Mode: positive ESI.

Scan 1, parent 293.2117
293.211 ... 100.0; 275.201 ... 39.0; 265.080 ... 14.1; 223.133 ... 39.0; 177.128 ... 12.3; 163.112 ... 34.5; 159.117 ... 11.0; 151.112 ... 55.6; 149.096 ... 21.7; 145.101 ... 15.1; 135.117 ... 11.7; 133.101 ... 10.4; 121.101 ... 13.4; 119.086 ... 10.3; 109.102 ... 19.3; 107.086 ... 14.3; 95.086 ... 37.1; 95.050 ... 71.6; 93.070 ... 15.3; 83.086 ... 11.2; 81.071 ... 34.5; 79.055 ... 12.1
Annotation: Composition C18H29O3+; not identified further. Elutes at 541 s.
Peak formulas, by exact mass: m/z 79.055 C6H7+; m/z 81.071 C6H9+; m/z 83.086 C6H11+; m/z 93.070 C7H9+; m/z 95.050 C6H7O+; m/z 95.086 C7H11+; m/z 107.086 C8H11+; m/z 109.102 C8H13+; m/z 119.086 C9H11+; m/z 121.101 C9H13+; m/z 133.101 C10H13+; m/z 135.117 C10H15+; m/z 145.101 C11H13+; m/z 149.096 C10H13O+; m/z 151.112 C10H15O+; m/z 159.117 C12H15+; m/z 163.112 C11H15O+; m/z 177.128 C12H17O+; m/z 223.133 C13H19O3+; m/z 275.201 C18H27O2+; m/z 293.211 precursor

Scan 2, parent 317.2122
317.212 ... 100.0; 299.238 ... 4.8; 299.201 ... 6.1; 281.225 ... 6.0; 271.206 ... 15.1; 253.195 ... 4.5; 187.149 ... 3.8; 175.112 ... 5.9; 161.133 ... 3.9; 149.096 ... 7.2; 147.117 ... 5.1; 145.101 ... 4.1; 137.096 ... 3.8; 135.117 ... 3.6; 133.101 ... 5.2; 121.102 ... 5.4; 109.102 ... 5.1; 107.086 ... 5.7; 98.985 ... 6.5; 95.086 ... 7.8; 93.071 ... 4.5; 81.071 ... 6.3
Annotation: Composition C20H29O3+; not identified further. Class: Prenol lipids. Elutes at 545 s.
Peak formulas, by exact mass: m/z 81.071 C6H9+; m/z 93.071 C7H9+; m/z 95.086 C7H11+; m/z 107.086 C8H11+; m/z 109.102 C8H13+; m/z 121.102 C9H13+; m/z 133.101 C10H13+; m/z 135.117 C10H15+; m/z 137.096 C9H13O+; m/z 145.101 C11H13+; m/z 147.117 C11H15+; m/z 149.096 C10H13O+; m/z 161.133 C12H17+; m/z 175.112 C12H15O+; m/z 187.149 C14H19+; m/z 253.195 C19H25+; m/z 271.206 C19H27O+; m/z 299.201 C20H27O2+; m/z 317.212 precursor
Possible structures for C20H28O3 [M+H]+ (probability): C=CC1(C)CC2CCC3C(C)(C(=O)O)CCCC3(C)C2=CC1=O (0.08); C=C1C(=O)C23CCC4C(C)(C(=O)O)CCCC4(C)C2CCC1C3 (0.05); 7-oxo-13-epi-pimara-8,15-dien-18-oic acid, C=CC1(C)CCC2=C(C1)C(=O)CC1C(C)(C(=O)O)CCCC21C (0.05); CC(C)C1=CCC2C(=CCC3C(C)(C(=O)O)CCCC23C)C1=O (0.04); not listed (0.78)

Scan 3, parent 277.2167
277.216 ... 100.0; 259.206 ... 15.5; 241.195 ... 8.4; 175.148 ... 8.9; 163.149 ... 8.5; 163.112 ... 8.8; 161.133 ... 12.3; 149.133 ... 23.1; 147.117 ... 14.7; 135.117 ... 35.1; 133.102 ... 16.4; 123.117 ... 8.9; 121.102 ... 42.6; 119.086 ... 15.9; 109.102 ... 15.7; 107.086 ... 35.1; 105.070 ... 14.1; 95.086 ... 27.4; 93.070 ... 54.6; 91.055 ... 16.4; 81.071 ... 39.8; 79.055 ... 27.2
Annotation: Composition C18H29O2+; not identified further. Elutes at 545 s.
Peak formulas, by exact mass: m/z 79.055 C6H7+; m/z 81.071 C6H9+; m/z 91.055 C7H7+; m/z 93.070 C7H9+; m/z 95.086 C7H11+; m/z 105.070 C8H9+; m/z 107.086 C8H11+; m/z 109.102 C8H13+; m/z 119.086 C9H11+; m/z 121.102 C9H13+; m/z 123.117 C9H15+; m/z 133.102 C10H13+; m/z 135.117 C10H15+; m/z 147.117 C11H15+; m/z 149.133 C11H17+; m/z 161.133 C12H17+; m/z 163.112 C11H15O+; m/z 163.149 C12H19+; m/z 175.148 C13H19+; m/z 241.195 C18H25+; m/z 259.206 C18H27O+; m/z 277.216 precursor

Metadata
Sample origin: Mus musculus
MS platform: Q Exactive
Preparation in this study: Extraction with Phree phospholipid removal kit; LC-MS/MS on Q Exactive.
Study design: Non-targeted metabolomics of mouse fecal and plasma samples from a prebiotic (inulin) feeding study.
This injection: material: feces; treatment: inulin prebiotic; extract: Phree phospholipid removal kit
Data set: Plasma and Fecal Samples
Tags: metabolomics, plasma
